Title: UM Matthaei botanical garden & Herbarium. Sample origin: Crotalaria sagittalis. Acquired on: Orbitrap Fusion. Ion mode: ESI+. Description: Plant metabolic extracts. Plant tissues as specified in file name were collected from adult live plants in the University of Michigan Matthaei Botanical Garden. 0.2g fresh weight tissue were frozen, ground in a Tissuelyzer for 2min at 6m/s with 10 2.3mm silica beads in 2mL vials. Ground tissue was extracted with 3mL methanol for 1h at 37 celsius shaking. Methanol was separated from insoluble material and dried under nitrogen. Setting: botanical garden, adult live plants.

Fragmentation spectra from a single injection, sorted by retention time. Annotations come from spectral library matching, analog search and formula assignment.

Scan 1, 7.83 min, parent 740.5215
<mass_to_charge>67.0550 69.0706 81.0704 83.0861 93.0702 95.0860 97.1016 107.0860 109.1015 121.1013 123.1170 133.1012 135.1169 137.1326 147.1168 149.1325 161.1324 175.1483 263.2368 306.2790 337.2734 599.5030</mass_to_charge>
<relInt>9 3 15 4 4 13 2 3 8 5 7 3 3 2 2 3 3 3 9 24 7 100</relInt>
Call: Lipid: PE 36:4 (C41H74NO8P, [M+H]+).
Assigned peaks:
  67.0550 C5H7+
  81.0704 C6H9+
  95.0860 C7H11+
  109.1015 C8H13+
  121.1013 C9H13+
  123.1170 C9H15+
  263.2368 C18H31O+
  306.2790 C20H36NO+
  337.2734 C21H37O3+
  599.5030 C39H67O4+

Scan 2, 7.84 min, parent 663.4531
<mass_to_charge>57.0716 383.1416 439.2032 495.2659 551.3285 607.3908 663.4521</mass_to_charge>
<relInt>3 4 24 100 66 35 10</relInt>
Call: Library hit: Tris(2,4-di-tert-butylphenyl)phosphate; C42H63O4P; [M+H]+; CC(C)(C)c1ccc(OP(=O)(Oc2ccc(C(C)(C)C)cc2C(C)(C)C)Oc2ccc(C(C)(C)C)cc2C(C)(C)C)c(C(C)(C)C)c1.
Assigned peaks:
  383.1416 C22H24O4P+
  439.2032 C26H32O4P+
  495.2659 C30H40O4P+
  551.3285 C34H48O4P+
  607.3908 C38H56O4P+
  663.4521 C42H64O4P+ precursor

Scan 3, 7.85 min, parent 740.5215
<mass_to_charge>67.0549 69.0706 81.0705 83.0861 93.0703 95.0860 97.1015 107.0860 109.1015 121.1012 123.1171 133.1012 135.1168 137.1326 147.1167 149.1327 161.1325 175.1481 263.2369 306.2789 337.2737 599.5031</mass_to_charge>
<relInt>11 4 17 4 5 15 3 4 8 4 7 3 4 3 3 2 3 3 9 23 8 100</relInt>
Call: phosphatidylethanolamine; PE 36:4; C41H74NO8P; [M+H]+.
Assigned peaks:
  67.0549 C5H7+
  81.0705 C6H9+
  93.0703 C7H9+
  95.0860 C7H11+
  109.1015 C8H13+
  121.1012 C9H13+
  123.1171 C9H15+
  263.2369 C18H31O+
  306.2789 C20H36NO+
  337.2737 C21H37O3+
  599.5031 C39H67O4+

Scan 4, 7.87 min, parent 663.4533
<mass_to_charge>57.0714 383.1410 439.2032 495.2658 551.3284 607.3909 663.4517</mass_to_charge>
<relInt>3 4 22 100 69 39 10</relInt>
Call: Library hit: Tris(2,4-di-tert-butylphenyl)phosphate; C42H63O4P; [M+H]+; c1(C(C)(C)C)cc(C(C)(C)C)ccc1OP(=O)(Oc1ccc(C(C)(C)C)cc1C(C)(C)C)Oc1ccc(C(C)(C)C)cc1C(C)(C)C.
Assigned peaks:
  383.1410 C22H24O4P+
  439.2032 C26H32O4P+
  495.2658 C30H40O4P+
  551.3284 C34H48O4P+
  607.3909 C38H56O4P+
  663.4517 C42H64O4P+ precursor

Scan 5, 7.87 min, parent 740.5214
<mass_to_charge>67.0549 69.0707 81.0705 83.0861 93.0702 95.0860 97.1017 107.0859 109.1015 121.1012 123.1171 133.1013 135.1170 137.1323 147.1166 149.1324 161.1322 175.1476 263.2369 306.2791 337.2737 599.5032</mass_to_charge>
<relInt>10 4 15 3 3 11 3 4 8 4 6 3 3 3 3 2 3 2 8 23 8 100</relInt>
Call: Level 3: PE 36:4 | C41H74NO8P | [M+H]+.
Assigned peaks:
  67.0549 C5H7+
  81.0705 C6H9+
  95.0860 C7H11+
  109.1015 C8H13+
  123.1171 C9H15+
  263.2369 C18H31O+
  306.2791 C20H36NO+
  337.2737 C21H37O3+
  599.5032 C39H67O4+

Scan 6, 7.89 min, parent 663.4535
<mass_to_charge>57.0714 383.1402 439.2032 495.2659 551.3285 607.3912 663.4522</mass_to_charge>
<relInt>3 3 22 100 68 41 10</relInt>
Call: [M+H]+, C42H63O4P, CC(C)(C)c1ccc(OP(=O)(Oc2ccc(C(C)(C)C)cc2C(C)(C)C)Oc2ccc(C(C)(C)C)cc2C(C)(C)C)c(C(C)(C)C)c1, Tris(2,4-di-tert-butylphenyl)phosphate [level 2].
Assigned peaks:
  383.1402 C22H24O4P+
  439.2032 C26H32O4P+
  495.2659 C30H40O4P+
  551.3285 C34H48O4P+
  607.3912 C38H56O4P+
  663.4522 C42H64O4P+ precursor

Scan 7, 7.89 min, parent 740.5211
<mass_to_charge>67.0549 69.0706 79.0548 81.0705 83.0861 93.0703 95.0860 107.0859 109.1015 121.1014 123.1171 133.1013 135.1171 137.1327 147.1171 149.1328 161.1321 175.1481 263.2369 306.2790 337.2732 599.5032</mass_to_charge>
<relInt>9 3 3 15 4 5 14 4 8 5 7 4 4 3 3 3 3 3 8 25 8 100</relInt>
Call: Fragments are those of a phosphatidylethanolamine. Mass fits PE 36:4, C41H74NO8P, as [M+H]+.
Assigned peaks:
  67.0549 C5H7+
  81.0705 C6H9+
  93.0703 C7H9+
  95.0860 C7H11+
  109.1015 C8H13+
  121.1014 C9H13+
  123.1171 C9H15+
  263.2369 C18H31O+
  306.2790 C20H36NO+
  337.2732 C21H37O3+
  599.5032 C39H67O4+

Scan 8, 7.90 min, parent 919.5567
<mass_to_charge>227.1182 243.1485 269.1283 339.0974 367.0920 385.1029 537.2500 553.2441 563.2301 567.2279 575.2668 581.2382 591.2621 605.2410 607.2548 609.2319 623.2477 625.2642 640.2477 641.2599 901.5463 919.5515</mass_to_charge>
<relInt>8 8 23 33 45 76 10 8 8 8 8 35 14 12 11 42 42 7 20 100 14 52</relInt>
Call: Unknown.

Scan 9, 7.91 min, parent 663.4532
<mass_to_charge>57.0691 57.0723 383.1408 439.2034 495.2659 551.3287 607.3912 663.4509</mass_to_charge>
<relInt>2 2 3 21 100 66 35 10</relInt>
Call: C42H63O4P, seen as [M+H]+. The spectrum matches Tris(2,4-di-tert-butylphenyl)phosphate, CC(C)(C)c1ccc(OP(=O)(Oc2ccc(C(C)(C)C)cc2C(C)(C)C)Oc2ccc(C(C)(C)C)cc2C(C)(C)C)c(C(C)(C)C)c1 (MSI level 2).
Assigned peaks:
  383.1408 C22H24O4P+
  439.2034 C26H32O4P+
  495.2659 C30H40O4P+
  551.3287 C34H48O4P+
  607.3912 C38H56O4P+
  663.4509 C42H64O4P+ precursor

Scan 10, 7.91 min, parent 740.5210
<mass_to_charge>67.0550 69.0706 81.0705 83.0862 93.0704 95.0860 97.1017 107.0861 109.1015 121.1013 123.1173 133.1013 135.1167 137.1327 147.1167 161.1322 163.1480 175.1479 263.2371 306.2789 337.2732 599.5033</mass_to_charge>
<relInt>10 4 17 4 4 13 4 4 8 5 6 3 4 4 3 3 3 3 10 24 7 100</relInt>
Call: PE 36:4, C41H74NO8P, [M+H]+; phosphatidylethanolamine by its class-specific fragments.
Assigned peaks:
  67.0550 C5H7+
  81.0705 C6H9+
  83.0862 C6H11+
  93.0704 C7H9+
  95.0860 C7H11+
  107.0861 C8H11+
  109.1015 C8H13+
  121.1013 C9H13+
  123.1173 C9H15+
  263.2371 C18H31O+
  306.2789 C20H36NO+
  337.2732 C21H37O3+
  599.5033 C39H67O4+

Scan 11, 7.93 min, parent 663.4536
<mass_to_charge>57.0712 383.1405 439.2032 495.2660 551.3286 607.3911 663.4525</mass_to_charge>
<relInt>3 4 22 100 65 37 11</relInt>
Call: Tris(2,4-di-tert-butylphenyl)phosphate, C42H63O4P, [M+H]+, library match (level 2). SMILES CC(C)(C)c1ccc(OP(=O)(Oc2ccc(C(C)(C)C)cc2C(C)(C)C)Oc2ccc(C(C)(C)C)cc2C(C)(C)C)c(C(C)(C)C)c1 A positional isomer or stereoisomer could give the same spectrum.
Assigned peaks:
  383.1405 C22H24O4P+
  439.2032 C26H32O4P+
  495.2660 C30H40O4P+
  551.3286 C34H48O4P+
  607.3911 C38H56O4P+
  663.4525 C42H64O4P+ precursor

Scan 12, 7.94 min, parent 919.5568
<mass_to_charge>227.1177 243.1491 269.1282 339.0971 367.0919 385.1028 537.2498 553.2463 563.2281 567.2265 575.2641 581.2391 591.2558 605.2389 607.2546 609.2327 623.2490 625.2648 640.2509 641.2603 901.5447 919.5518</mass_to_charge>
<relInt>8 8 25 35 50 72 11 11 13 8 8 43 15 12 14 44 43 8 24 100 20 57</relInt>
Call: No confident match or formula.

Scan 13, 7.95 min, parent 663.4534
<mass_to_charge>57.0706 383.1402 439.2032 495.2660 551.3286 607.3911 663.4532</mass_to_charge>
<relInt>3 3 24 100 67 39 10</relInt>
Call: [M+H]+, C42H63O4P, CC(C)(C)c1ccc(OP(=O)(Oc2ccc(C(C)(C)C)cc2C(C)(C)C)Oc2ccc(C(C)(C)C)cc2C(C)(C)C)c(C(C)(C)C)c1, Tris(2,4-di-tert-butylphenyl)phosphate [level 2].
Assigned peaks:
  383.1402 C22H24O4P+
  439.2032 C26H32O4P+
  495.2660 C30H40O4P+
  551.3286 C34H48O4P+
  607.3911 C38H56O4P+
  663.4532 C42H64O4P+ precursor

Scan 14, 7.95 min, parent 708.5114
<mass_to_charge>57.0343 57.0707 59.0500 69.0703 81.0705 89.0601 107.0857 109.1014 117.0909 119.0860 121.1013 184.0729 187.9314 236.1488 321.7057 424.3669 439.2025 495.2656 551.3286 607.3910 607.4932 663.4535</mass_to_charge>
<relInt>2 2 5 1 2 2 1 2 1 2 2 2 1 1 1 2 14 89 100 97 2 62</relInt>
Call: No annotation.

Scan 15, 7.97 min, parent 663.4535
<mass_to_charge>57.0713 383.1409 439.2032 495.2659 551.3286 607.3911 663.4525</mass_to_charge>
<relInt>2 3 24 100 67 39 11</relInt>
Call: Neutral formula C42H63O4P ([M+H]+); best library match Tris(2,4-di-tert-butylphenyl)phosphate, SMILES c1cc(C(C)(C)C)cc(C(C)(C)C)c1OP(=O)(Oc1ccc(C(C)(C)C)cc1C(C)(C)C)Oc1ccc(C(C)(C)C)cc1C(C)(C)C. Co-elutes with 14, which gives this ion as a fragment: possibly formed in the source.
Assigned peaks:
  383.1409 C22H24O4P+
  439.2032 C26H32O4P+
  495.2659 C30H40O4P+
  551.3286 C34H48O4P+
  607.3911 C38H56O4P+
  663.4525 C42H64O4P+ precursor

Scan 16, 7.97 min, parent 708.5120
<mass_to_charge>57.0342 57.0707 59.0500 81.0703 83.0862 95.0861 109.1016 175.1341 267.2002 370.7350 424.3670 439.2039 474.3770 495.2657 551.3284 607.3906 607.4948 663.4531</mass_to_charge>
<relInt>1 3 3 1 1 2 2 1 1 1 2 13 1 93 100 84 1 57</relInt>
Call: Not annotated.

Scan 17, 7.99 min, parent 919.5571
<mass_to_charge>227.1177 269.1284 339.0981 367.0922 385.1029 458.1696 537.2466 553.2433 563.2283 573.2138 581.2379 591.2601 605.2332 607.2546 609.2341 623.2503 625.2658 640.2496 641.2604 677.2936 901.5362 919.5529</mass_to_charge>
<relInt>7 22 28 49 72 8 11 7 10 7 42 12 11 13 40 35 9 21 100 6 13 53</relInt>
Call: Unassigned.

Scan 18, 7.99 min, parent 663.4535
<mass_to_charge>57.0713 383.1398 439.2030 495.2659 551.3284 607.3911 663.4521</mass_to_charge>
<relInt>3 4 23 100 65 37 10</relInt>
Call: [M+H]+, C42H63O4P, CC(C)(C)c1ccc(OP(=O)(Oc2ccc(C(C)(C)C)cc2C(C)(C)C)Oc2ccc(C(C)(C)C)cc2C(C)(C)C)c(C(C)(C)C)c1, Tris(2,4-di-tert-butylphenyl)phosphate [level 2] Co-elutes with 14, which gives this ion as a fragment: possibly formed in the source.
Assigned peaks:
  383.1398 C22H24O4P+
  439.2030 C26H32O4P+
  495.2659 C30H40O4P+
  551.3284 C34H48O4P+
  607.3911 C38H56O4P+
  663.4521 C42H64O4P+ precursor

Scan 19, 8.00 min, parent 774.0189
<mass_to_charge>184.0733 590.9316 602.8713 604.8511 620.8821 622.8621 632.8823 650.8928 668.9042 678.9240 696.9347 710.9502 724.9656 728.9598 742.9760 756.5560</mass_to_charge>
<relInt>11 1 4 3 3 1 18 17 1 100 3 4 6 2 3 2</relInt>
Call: Not annotated.

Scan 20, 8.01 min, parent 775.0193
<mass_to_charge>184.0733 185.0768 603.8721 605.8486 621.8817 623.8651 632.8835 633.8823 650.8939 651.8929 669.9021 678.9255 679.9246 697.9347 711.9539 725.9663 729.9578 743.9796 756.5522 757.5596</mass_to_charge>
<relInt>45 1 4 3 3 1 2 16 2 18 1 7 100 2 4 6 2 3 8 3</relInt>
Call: Unassigned.

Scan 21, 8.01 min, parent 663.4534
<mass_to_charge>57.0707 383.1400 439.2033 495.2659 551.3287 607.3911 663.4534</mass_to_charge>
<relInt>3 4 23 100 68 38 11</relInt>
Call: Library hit: Tris(2,4-di-tert-butylphenyl)phosphate; C42H63O4P; [M+H]+; c1cc(C(C)(C)C)cc(C(C)(C)C)c1OP(=O)(Oc1ccc(C(C)(C)C)cc1C(C)(C)C)Oc1ccc(C(C)(C)C)cc1C(C)(C)C. Co-elutes with 16, which gives this ion as a fragment: possibly formed in the source.
Assigned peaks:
  383.1400 C22H24O4P+
  439.2033 C26H32O4P+
  495.2659 C30H40O4P+
  551.3287 C34H48O4P+
  607.3911 C38H56O4P+
  663.4534 C42H64O4P+ precursor

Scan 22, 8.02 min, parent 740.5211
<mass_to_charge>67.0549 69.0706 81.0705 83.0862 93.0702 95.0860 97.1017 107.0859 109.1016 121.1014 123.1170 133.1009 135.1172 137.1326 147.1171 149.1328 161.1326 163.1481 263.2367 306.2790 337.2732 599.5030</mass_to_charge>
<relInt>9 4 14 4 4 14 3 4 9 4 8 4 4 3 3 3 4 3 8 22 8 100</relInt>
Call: Fragments are those of a phosphatidylethanolamine. Mass fits PE 36:4, C41H74NO8P, as [M+H]+. Only the total of carbons and double bonds is known.
Assigned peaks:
  67.0549 C5H7+
  81.0705 C6H9+
  83.0862 C6H11+
  93.0702 C7H9+
  95.0860 C7H11+
  109.1016 C8H13+
  121.1014 C9H13+
  123.1170 C9H15+
  263.2367 C18H31O+
  306.2790 C20H36NO+
  337.2732 C21H37O3+
  599.5030 C39H67O4+

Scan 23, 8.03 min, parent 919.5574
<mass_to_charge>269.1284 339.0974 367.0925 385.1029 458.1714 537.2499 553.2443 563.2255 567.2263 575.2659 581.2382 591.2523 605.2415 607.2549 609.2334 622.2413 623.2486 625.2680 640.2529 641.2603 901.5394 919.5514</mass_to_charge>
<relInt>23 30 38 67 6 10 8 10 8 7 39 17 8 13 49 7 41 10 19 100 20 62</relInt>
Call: Unassigned.

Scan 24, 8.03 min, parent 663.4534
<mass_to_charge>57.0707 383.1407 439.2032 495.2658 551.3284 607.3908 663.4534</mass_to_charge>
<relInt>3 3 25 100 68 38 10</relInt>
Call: Neutral formula C42H63O4P ([M+H]+); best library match Tris(2,4-di-tert-butylphenyl)phosphate, SMILES c1cc(OP(=O)(Oc2ccc(C(C)(C)C)cc2C(C)(C)C)Oc2ccc(C(C)(C)C)cc2C(C)(C)C)c(C(C)(C)C)cc1C(C)(C)C.
Assigned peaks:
  383.1407 C22H24O4P+
  439.2032 C26H32O4P+
  495.2658 C30H40O4P+
  551.3284 C34H48O4P+
  607.3908 C38H56O4P+
  663.4534 C42H64O4P+ precursor

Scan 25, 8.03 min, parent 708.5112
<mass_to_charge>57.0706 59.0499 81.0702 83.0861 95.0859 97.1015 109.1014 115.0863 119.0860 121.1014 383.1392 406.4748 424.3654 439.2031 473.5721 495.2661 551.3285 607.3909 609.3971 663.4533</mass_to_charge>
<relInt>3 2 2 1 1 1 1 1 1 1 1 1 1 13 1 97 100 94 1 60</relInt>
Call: No annotation.
